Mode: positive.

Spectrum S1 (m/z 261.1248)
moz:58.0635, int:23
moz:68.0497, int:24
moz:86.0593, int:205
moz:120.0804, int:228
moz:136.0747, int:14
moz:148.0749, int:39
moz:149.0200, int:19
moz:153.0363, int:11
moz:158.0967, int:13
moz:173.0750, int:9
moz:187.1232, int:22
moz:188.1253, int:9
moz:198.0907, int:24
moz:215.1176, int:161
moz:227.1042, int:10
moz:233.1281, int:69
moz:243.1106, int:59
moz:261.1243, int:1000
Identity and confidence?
Formula C14H16N2O3, ion [M+H]+. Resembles cyclo(-L-Phe-D-6-Hyp) (O=C1C(Cc2ccccc2)NC(=O)C2(O)CCCN12) but not peak for peak; possibly an isomer. Compound class: Carboxylic acids and derivatives. Retention 2.7 min.
Annotated peaks: 86.0593: C4H8NO+; 120.0804: C8H10N+; 148.0749: C9H10NO+; 187.1232: C12H15N2+ loss of C2H2O3; 215.1176: C13H15N2O+ loss of CH2O2; 233.1281: C13H17N2O2+ loss of CO; 261.1243: precursor

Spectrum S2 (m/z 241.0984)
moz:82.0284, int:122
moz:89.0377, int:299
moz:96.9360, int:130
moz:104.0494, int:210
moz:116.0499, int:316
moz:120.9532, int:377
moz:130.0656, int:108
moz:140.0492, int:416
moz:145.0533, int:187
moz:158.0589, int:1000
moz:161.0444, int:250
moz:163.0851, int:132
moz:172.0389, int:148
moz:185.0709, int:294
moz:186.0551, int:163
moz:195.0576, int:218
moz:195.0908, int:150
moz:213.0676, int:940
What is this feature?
Likely formula C14H12N2O2 ([M+H]+, ion C14H13N2O2+). Retention 2.7 min.
Annotated peaks: 82.0284: C4H4NO+; 89.0377: C7H5+; 104.0494: C7H6N+; 116.0499: C8H6N+; 130.0656: C9H8N+; 140.0492: C10H6N+; 158.0589: C10H8NO+ loss of C4H5NO; 172.0389: C10H6NO2+ loss of C4H7N; 185.0709: C11H9N2O+ loss of C3H4O; 186.0551: C11H8NO2+ loss of C3H5N; 195.0908: C13H11N2+ loss of CH2O2

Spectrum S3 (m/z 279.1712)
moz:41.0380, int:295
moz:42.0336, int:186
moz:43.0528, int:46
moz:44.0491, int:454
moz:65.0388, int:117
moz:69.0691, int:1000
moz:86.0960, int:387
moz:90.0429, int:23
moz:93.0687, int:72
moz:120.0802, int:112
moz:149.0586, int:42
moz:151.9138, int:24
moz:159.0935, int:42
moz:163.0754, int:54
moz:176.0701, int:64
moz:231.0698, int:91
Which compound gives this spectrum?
[M+H]+ of C15H22N2O3: H-Ile-Phe, CCC(C)C(N)C(=O)NC(Cc1ccccc1)C(=O)O, or an isomer much like it. Class: Carboxylic acids and derivatives. Retention 2.8 min.
Structure candidates for C15H22N2O3 [M+H]+, most likely first: H-Ile-Phe, CCC(C)C(N)C(=O)NC(Cc1ccccc1)C(=O)O, p=0.93; something else, p=0.07
Annotated peaks: 41.0380: C3H5+; 42.0336: C2H4N+; 44.0491: C2H6N+; 65.0388: C5H5+; 69.0691: C5H9+; 86.0960: C5H12N+; 93.0687: C7H9+; 120.0802: C8H10N+; 149.0586: C9H9O2+; 163.0754: C10H11O2+; 176.0701: C10H10NO2+

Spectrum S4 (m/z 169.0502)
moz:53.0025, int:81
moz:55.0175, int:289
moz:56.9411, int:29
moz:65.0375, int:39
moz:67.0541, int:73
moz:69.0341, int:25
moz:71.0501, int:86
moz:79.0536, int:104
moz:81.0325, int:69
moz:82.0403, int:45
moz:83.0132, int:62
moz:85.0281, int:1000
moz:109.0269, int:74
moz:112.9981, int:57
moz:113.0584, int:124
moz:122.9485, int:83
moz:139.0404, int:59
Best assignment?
Composition C8H9O4+; not identified further. Retention 3.0 min.
Annotated peaks: 53.0025: C3HO+; 55.0175: C3H3O+; 67.0541: C5H7+; 79.0536: C6H7+ loss of C2H2O4; 81.0325: C5H5O+ loss of C3H4O3; 83.0132: C4H3O2+ loss of C4H6O2; 85.0281: C4H5O2+ loss of C4H4O2; 113.0584: C6H9O2+ loss of C2O2

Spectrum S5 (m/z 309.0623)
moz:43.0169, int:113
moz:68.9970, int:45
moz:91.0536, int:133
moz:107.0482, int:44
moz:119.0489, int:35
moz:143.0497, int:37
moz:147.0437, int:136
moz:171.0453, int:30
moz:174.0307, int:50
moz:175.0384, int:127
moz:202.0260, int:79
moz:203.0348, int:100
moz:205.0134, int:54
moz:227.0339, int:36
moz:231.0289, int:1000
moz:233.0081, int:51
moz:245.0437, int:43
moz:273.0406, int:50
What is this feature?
Likely formula C14H12O8 ([M+H]+, ion C14H13O8+). Retention 3.0 min.
Structure candidates for C14H12O8 [M+H]+, most likely first: CC(=O)CC(O)c1coc2cc(O)c(O)c(C(=O)O)c2c1=O, p=0.35; something else, p=0.65
Annotated peaks: 43.0169: C2H3O+; 68.9970: C3HO2+; 91.0536: C7H7+; 107.0482: C7H7O+; 147.0437: C9H7O2+; 175.0384: C10H7O3+; 231.0289: C12H7O5+ loss of C2H6O3; 245.0437: C13H9O5+ loss of CH2O2 + H2O

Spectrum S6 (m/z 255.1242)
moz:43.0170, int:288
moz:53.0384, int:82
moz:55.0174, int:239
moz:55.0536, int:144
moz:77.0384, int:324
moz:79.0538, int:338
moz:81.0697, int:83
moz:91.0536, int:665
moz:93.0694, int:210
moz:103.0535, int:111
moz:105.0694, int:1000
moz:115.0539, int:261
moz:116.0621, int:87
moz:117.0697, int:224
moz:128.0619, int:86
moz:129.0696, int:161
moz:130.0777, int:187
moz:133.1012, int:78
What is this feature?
Likely formula C13H18O5 ([M+H]+, ion C13H19O5+). Retention 3.0 min.
Annotated peaks: 43.0170: C2H3O+; 53.0384: C4H5+; 55.0174: C3H3O+; 55.0536: C4H7+; 77.0384: C6H5+; 79.0538: C6H7+; 81.0697: C6H9+; 91.0536: C7H7+; 93.0694: C7H9+; 103.0535: C8H7+; 105.0694: C8H9+; 115.0539: C9H7+; 117.0697: C9H9+; 129.0696: C10H9+; 130.0777: C10H10+•; 133.1012: C10H13+

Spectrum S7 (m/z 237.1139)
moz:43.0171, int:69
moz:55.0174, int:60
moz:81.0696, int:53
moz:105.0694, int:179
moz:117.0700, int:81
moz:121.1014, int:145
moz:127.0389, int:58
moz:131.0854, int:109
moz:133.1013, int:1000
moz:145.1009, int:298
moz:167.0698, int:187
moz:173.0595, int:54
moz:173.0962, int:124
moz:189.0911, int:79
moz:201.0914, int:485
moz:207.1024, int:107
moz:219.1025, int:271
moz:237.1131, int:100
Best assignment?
Likely formula C13H16O4 ([M+H]+, ion C13H17O4+). Retention 3.1 min.
Annotated peaks: 43.0171: C2H3O+; 55.0174: C3H3O+; 81.0696: C6H9+; 105.0694: C8H9+; 117.0700: C9H9+; 121.1014: C9H13+; 127.0389: C6H7O3+; 131.0854: C10H11+; 133.1013: C10H13+; 145.1009: C11H13+ loss of C2H4O4; 167.0698: C9H11O3+ loss of C4H6O; 173.0595: C11H9O2+ loss of C2H8O2; 173.0962: C12H13O+ loss of CH2O2 + H2O; 189.0911: C12H13O2+ loss of CH4O2; 201.0914: C13H13O2+ loss of 2 H2O; 237.1131: precursor

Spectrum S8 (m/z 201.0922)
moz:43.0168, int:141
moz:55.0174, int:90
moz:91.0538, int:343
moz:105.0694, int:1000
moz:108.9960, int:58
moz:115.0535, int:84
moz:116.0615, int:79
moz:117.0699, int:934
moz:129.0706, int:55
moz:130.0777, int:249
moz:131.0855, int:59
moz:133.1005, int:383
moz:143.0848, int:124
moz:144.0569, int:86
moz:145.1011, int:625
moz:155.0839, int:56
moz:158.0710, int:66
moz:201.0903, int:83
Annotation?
Composition C13H13O2+; not identified further. Co-elutes with S7, which gives this ion as a fragment: possibly formed in the source. Retention 3.1 min.
Annotated peaks: 43.0168: C2H3O+; 55.0174: C3H3O+; 91.0538: C7H7+; 105.0694: C8H9+ loss of C5H4O2; 115.0535: C9H7+ loss of C4H6O2; 117.0699: C9H9+ loss of C4H4O2; 130.0777: C10H10+•; 131.0855: C10H11+ loss of C3H2O2; 143.0848: C11H11+ loss of C2H2O2; 145.1011: C11H13+ loss of C2O2; 201.0903: precursor

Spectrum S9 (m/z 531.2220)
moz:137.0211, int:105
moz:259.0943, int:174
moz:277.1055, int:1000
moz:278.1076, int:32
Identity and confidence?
Composition C26H36NaO10+; not identified further. Retention 3.2 min.
Annotated peaks: 137.0211: C5H6NaO3+; 277.1055: C15H17O5+

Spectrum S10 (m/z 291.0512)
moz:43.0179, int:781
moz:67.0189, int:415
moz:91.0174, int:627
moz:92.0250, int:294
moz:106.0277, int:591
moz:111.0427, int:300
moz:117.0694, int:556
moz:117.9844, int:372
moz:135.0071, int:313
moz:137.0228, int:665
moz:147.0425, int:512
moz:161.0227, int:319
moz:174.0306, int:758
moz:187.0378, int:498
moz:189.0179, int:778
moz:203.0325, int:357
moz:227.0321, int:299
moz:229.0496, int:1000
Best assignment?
Likely formula C14H10O7 ([M+H]+, ion C14H11O7+). Retention 3.3 min.
Annotated peaks: 43.0179: C2H3O+; 92.0250: C6H4O+•; 111.0427: C6H7O2+; 137.0228: C7H5O3+; 161.0227: C9H5O3+; 174.0306: C10H6O3+•; 187.0378: C11H7O3+; 203.0325: C11H7O4+ loss of C3H4O3; 227.0321: C13H7O4+ loss of CH2O2 + H2O; 229.0496: C13H9O4+ loss of CH2O3

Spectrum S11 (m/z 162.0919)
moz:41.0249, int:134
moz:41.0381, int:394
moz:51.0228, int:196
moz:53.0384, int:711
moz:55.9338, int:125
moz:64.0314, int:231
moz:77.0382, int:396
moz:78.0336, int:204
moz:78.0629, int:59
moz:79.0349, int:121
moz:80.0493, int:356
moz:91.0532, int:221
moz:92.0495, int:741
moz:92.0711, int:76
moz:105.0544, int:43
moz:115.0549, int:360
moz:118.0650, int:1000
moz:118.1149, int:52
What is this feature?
Composition C10H12NO+; not identified further. Retention 3.4 min.
Annotated peaks: 41.0381: C3H5+; 51.0228: C4H3+; 53.0384: C4H5+; 64.0314: C5H4+•; 77.0382: C6H5+ loss of C4H7NO; 78.0336: C5H4N+ loss of C5H8O; 80.0493: C5H6N+ loss of C5H6O; 91.0532: C7H7+ loss of C3H5NO; 92.0495: C6H6N+ loss of C4H6O; 118.0650: C8H8N+ loss of C2H4O

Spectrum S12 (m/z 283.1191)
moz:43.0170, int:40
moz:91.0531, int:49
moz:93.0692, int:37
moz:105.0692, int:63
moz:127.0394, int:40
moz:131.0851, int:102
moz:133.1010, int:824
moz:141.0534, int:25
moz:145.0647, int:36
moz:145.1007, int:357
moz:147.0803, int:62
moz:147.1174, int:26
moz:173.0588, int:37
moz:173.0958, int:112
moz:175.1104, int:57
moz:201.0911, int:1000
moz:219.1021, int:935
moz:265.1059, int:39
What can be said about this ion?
Likely formula C14H18O6 ([M+H]+, ion C14H19O6+). Retention 3.7 min.
Annotated peaks: 91.0531: C7H7+; 105.0692: C8H9+; 127.0394: C6H7O3+; 131.0851: C10H11+; 133.1010: C10H13+; 145.1007: C11H13+; 147.0803: C10H11O+; 173.0958: C12H13O+; 175.1104: C12H15O+; 201.0911: C13H13O2+ loss of CH6O4; 219.1021: C13H15O3+ loss of CH2O2 + H2O

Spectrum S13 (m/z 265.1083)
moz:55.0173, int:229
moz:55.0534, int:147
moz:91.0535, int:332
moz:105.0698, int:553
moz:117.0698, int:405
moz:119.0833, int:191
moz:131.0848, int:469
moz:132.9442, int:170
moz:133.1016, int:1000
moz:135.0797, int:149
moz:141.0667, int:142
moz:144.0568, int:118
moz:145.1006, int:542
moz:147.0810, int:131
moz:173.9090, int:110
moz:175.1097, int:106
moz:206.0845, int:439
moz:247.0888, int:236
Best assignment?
Composition C14H17O5+; not identified further. Retention 3.7 min.
Annotated peaks: 55.0173: C3H3O+; 55.0534: C4H7+; 91.0535: C7H7+; 105.0698: C8H9+; 117.0698: C9H9+; 131.0848: C10H11+; 133.1016: C10H13+; 135.0797: C9H11O+; 144.0568: C10H8O+•; 145.1006: C11H13+

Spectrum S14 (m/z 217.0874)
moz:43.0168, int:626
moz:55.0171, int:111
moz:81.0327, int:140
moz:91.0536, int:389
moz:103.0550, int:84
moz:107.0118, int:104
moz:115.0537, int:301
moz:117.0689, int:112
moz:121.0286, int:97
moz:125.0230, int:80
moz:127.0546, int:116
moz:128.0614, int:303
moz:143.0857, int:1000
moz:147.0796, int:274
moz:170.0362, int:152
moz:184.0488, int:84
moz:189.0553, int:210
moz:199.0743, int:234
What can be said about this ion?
Composition C13H13O3+; not identified further. Retention 3.8 min.
Annotated peaks: 43.0168: C2H3O+; 55.0171: C3H3O+; 81.0327: C5H5O+; 91.0536: C7H7+; 115.0537: C9H7+; 117.0689: C9H9+; 121.0286: C7H5O2+ loss of C6H8O; 125.0230: C6H5O3+ loss of C7H8; 127.0546: C10H7+ loss of C3H6O3; 128.0614: C10H8+•; 143.0857: C11H11+ loss of C2H2O3; 147.0796: C10H11O+ loss of C3H2O2; 170.0362: C11H6O2+•; 199.0743: C13H11O2+ loss of H2O

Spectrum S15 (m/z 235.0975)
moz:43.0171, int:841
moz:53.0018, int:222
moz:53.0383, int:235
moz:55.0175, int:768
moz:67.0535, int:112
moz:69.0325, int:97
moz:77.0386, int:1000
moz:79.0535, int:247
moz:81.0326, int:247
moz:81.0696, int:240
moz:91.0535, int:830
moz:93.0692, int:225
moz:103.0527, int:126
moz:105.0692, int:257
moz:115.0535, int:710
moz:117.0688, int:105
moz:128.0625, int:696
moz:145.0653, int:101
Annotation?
Composition C13H15O4+; not identified further. Retention 3.8 min.
Annotated peaks: 43.0171: C2H3O+; 53.0018: C3HO+; 53.0383: C4H5+; 55.0175: C3H3O+; 67.0535: C5H7+; 69.0325: C4H5O+; 77.0386: C6H5+; 79.0535: C6H7+; 81.0326: C5H5O+; 81.0696: C6H9+; 91.0535: C7H7+; 93.0692: C7H9+; 105.0692: C8H9+; 115.0535: C9H7+; 117.0688: C9H9+; 128.0625: C10H8+•

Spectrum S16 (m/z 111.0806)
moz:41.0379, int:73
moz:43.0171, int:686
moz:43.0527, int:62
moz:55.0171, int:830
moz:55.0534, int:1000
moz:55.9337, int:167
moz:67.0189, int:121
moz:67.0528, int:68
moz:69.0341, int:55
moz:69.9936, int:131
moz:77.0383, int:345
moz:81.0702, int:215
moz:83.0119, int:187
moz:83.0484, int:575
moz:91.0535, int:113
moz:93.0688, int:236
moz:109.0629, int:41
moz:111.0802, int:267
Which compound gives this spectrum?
Composition C7H11O+; not identified further. Class: Organooxygen compounds. Retention 3.8 min.
Annotated peaks: 41.0379: C3H5+ loss of C4H6O; 43.0171: C2H3O+ loss of C5H8; 55.0171: C3H3O+ loss of C4H8; 55.0534: C4H7+ loss of C3H4O; 69.0341: C4H5O+ loss of C3H6; 77.0383: C6H5+ loss of CH6O; 81.0702: C6H9+ loss of CH2O; 83.0484: C5H7O+ loss of C2H4; 93.0688: C7H9+ loss of H2O; 111.0802: precursor

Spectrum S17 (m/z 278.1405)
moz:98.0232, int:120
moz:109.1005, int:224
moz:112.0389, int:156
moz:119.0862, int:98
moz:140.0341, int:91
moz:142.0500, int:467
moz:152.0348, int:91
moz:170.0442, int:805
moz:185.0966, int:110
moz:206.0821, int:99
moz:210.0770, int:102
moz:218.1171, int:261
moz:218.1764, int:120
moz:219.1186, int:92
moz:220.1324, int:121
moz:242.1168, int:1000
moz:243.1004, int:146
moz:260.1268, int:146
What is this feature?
Likely formula C15H19NO4 ([M+H]+, ion C15H20NO4+). Retention 4.0 min.
Annotated peaks: 98.0232: C4H4NO2+; 109.1005: C8H13+; 112.0389: C5H6NO2+; 140.0341: C6H6NO3+; 142.0500: C6H8NO3+; 170.0442: C7H8NO4+; 218.1171: C13H16NO2+ loss of C2H4O2; 220.1324: C13H18NO2+ loss of C2H2O2; 242.1168: C15H16NO2+ loss of 2 H2O; 243.1004: C15H15O3+ loss of H2O + NH3; 260.1268: C15H18NO3+ loss of H2O

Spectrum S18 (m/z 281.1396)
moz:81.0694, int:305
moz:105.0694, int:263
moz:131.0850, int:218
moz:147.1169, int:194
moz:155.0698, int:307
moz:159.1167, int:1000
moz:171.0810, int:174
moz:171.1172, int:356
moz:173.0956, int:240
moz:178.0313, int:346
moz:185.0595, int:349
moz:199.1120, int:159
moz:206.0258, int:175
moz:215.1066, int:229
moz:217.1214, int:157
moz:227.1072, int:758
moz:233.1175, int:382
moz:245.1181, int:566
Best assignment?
Likely formula C15H20O5 ([M+H]+, ion C15H21O5+). Retention 4.0 min.
Annotated peaks: 81.0694: C6H9+; 105.0694: C8H9+; 131.0850: C10H11+; 147.1169: C11H15+; 155.0698: C8H11O3+; 159.1167: C12H15+; 171.1172: C13H15+; 173.0956: C12H13O+; 185.0595: C12H9O2+ loss of C3H12O3; 199.1120: C14H15O+ loss of CH6O4; 215.1066: C14H15O2+ loss of CH6O3; 217.1214: C14H17O2+ loss of CH2O2 + H2O; 233.1175: C14H17O3+ loss of CH4O2

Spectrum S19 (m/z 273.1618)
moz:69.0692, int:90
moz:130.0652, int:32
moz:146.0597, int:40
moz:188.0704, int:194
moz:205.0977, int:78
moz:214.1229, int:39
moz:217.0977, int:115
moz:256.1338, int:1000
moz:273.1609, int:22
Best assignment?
Level 3: related to the [M+H]+ ion of Tryptophan butyl ester, CCCCOC(=O)C(N)Cc1c[nH]c2ccccc12, with +C (+12.0000 Da). So [M+H]+ of C16H20N2O2. The link is tentative. Retention 4.3 min.
Annotated peaks: 69.0692: C5H9+; 130.0652: C9H8N+; 146.0597: C9H8NO+; 188.0704: C11H10NO2+ loss of C5H11N; 214.1229: C14H16NO+ loss of C2H5NO; 256.1338: C16H18NO2+ loss of NH3; 273.1609: precursor

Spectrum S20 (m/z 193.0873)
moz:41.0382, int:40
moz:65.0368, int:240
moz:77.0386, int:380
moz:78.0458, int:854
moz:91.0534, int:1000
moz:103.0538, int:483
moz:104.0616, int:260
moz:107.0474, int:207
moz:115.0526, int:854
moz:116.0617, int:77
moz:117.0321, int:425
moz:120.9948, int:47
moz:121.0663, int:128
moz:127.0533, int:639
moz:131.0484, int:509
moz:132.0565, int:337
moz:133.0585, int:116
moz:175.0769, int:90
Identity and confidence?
Likely formula C11H12O3 ([M+H]+, ion C11H13O3+). Retention 4.3 min.
Annotated peaks: 41.0382: C3H5+; 77.0386: C6H5+; 78.0458: C6H6+•; 91.0534: C7H7+; 103.0538: C8H7+ loss of C3H6O3; 104.0616: C8H8+•; 117.0321: C8H5O+ loss of C3H8O2; 127.0533: C10H7+ loss of CH6O3; 131.0484: C9H7O+ loss of C2H6O2; 132.0565: C9H8O+•

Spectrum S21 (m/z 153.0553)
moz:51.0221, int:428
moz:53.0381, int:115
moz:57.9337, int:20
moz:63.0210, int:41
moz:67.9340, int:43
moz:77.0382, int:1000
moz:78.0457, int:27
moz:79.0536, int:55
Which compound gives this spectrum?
Composition C8H9O3+; not identified further. Class: Benzene and substituted derivatives. Retention 4.4 min.
Annotated peaks: 51.0221: C4H3+; 53.0381: C4H5+; 77.0382: C6H5+ loss of C2H4O3; 79.0536: C6H7+ loss of C2H2O3

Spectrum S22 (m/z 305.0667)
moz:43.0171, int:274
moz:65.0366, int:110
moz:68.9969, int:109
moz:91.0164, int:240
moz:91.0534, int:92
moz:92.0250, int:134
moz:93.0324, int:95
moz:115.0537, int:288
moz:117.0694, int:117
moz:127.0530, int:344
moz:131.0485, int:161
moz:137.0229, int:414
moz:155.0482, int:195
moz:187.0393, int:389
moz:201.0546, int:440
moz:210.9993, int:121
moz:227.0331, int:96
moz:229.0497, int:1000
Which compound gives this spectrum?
Likely formula C15H12O7 ([M+H]+, ion C15H13O7+). Retention 4.4 min.
Annotated peaks: 43.0171: C2H3O+; 68.9969: C3HO2+; 91.0534: C7H7+; 92.0250: C6H4O+•; 93.0324: C6H5O+; 115.0537: C9H7+; 117.0694: C9H9+; 127.0530: C10H7+; 131.0485: C9H7O+; 137.0229: C7H5O3+; 155.0482: C11H7O+; 187.0393: C11H7O3+; 201.0546: C12H9O3+; 227.0331: C13H7O4+ loss of C2H6O3; 229.0497: C13H9O4+ loss of C2H4O3

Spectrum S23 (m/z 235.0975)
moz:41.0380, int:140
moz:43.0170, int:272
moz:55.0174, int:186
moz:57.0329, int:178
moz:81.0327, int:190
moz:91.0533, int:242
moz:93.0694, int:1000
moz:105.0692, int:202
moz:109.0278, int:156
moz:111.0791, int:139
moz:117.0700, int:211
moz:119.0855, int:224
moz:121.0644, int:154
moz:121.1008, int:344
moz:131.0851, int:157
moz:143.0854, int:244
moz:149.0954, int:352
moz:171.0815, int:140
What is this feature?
Composition C13H15O4+; not identified further. Retention 4.4 min.
Annotated peaks: 41.0380: C3H5+; 43.0170: C2H3O+; 55.0174: C3H3O+; 57.0329: C3H5O+; 81.0327: C5H5O+; 91.0533: C7H7+; 93.0694: C7H9+; 105.0692: C8H9+; 109.0278: C6H5O2+; 111.0791: C7H11O+; 117.0700: C9H9+; 119.0855: C9H11+; 121.0644: C8H9O+; 121.1008: C9H13+; 131.0851: C10H11+; 143.0854: C11H11+ loss of C2H4O4; 149.0954: C10H13O+ loss of C3H2O3

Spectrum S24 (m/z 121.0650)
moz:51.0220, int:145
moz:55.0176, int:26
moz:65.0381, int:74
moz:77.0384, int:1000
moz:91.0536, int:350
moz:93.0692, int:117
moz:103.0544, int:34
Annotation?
Composition C8H9O+; not identified further. Retention 4.5 min.
Annotated peaks: 51.0220: C4H3+ loss of C4H6O; 65.0381: C5H5+ loss of C3H4O; 77.0384: C6H5+ loss of C2H4O; 91.0536: C7H7+ loss of CH2O; 93.0692: C7H9+ loss of CO

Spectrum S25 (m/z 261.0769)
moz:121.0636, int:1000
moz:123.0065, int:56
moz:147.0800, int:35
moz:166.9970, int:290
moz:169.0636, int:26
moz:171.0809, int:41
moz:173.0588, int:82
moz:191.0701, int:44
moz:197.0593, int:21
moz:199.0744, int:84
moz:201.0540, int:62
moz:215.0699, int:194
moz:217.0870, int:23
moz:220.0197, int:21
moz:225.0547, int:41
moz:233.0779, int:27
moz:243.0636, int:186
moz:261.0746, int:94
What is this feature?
Composition C14H13O5+; not identified further. Retention 4.5 min.
Annotated peaks: 121.0636: C8H9O+; 173.0588: C11H9O2+ loss of C3H4O3; 191.0701: C11H11O3+ loss of C3H2O2; 199.0744: C13H11O2+ loss of CH2O3; 201.0540: C12H9O3+ loss of C2H4O2; 215.0699: C13H11O3+ loss of CH2O2; 225.0547: C14H9O3+ loss of 2 H2O; 243.0636: C14H11O4+ loss of H2O; 261.0746: precursor

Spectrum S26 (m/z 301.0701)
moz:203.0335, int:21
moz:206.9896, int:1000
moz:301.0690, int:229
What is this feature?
Composition C14H14NaO6+; not identified further. Another ion of the same compound would help confirm this. Retention 4.6 min.
Annotated peaks: 206.9896: C7H4NaO6+ loss of C7H10; 301.0690: precursor

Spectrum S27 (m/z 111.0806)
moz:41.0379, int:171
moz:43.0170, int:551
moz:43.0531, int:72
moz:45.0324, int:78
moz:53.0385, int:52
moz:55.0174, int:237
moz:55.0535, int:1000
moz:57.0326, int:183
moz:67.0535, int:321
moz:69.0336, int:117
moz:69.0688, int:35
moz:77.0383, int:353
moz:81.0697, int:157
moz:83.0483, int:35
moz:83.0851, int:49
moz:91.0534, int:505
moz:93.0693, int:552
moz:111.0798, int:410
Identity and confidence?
Likely formula C7H10O ([M+H]+, ion C7H11O+). Class: Organooxygen compounds. Retention 4.7 min.
Annotated peaks: 41.0379: C3H5+ loss of C4H6O; 43.0170: C2H3O+ loss of C5H8; 45.0324: C2H5O+ loss of C5H6; 53.0385: C4H5+ loss of C3H6O; 55.0174: C3H3O+ loss of C4H8; 55.0535: C4H7+ loss of C3H4O; 57.0326: C3H5O+ loss of C4H6; 67.0535: C5H7+ loss of C2H4O; 69.0336: C4H5O+ loss of C3H6; 77.0383: C6H5+ loss of CH6O; 81.0697: C6H9+ loss of CH2O; 83.0851: C6H11+ loss of CO; 93.0693: C7H9+ loss of H2O; 111.0798: precursor

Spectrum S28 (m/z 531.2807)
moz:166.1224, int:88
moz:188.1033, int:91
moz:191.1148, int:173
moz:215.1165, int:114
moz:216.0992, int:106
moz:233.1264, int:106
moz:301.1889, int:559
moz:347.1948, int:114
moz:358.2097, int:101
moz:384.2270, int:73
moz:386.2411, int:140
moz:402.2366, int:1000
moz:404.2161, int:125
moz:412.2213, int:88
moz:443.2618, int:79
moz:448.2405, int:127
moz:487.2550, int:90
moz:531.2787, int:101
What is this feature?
Likely formula C25H40N4O7 ([M+Na]+, ion C25H40N4NaO7+). Class: Carboxylic acids and derivatives. Retention 4.7 min.
Annotated peaks: 166.1224: C10H16NO+; 191.1148: C9H16N2NaO+; 215.1165: C13H15N2O+; 216.0992: C11H15NNaO2+; 384.2270: C22H30N3O3+; 531.2787: precursor

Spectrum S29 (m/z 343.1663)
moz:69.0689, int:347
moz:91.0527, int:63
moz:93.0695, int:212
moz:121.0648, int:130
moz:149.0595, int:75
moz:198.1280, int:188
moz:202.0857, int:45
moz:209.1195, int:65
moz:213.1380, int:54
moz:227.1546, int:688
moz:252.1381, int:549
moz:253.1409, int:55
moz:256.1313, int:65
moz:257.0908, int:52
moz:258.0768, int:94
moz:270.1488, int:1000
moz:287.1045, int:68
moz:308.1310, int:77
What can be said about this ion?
Likely formula C19H22N2O4 ([M+H]+, ion C19H23N2O4+). Retention 4.8 min.
Annotated peaks: 69.0689: C5H9+; 93.0695: C7H9+; 121.0648: C8H9O+; 149.0595: C9H9O2+; 198.1280: C14H16N+; 202.0857: C12H12NO2+; 213.1380: C14H17N2+; 227.1546: C15H19N2+; 252.1381: C17H18NO+ loss of C2H5NO3; 256.1313: C16H18NO2+ loss of C3H5NO2; 257.0908: C14H13N2O3+ loss of C5H10O; 270.1488: C17H20NO2+ loss of C2H3NO2

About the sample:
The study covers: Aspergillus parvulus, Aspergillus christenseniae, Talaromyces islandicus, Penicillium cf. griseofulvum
MS platform: 6545 Q-TOF LC/MS
Dataset: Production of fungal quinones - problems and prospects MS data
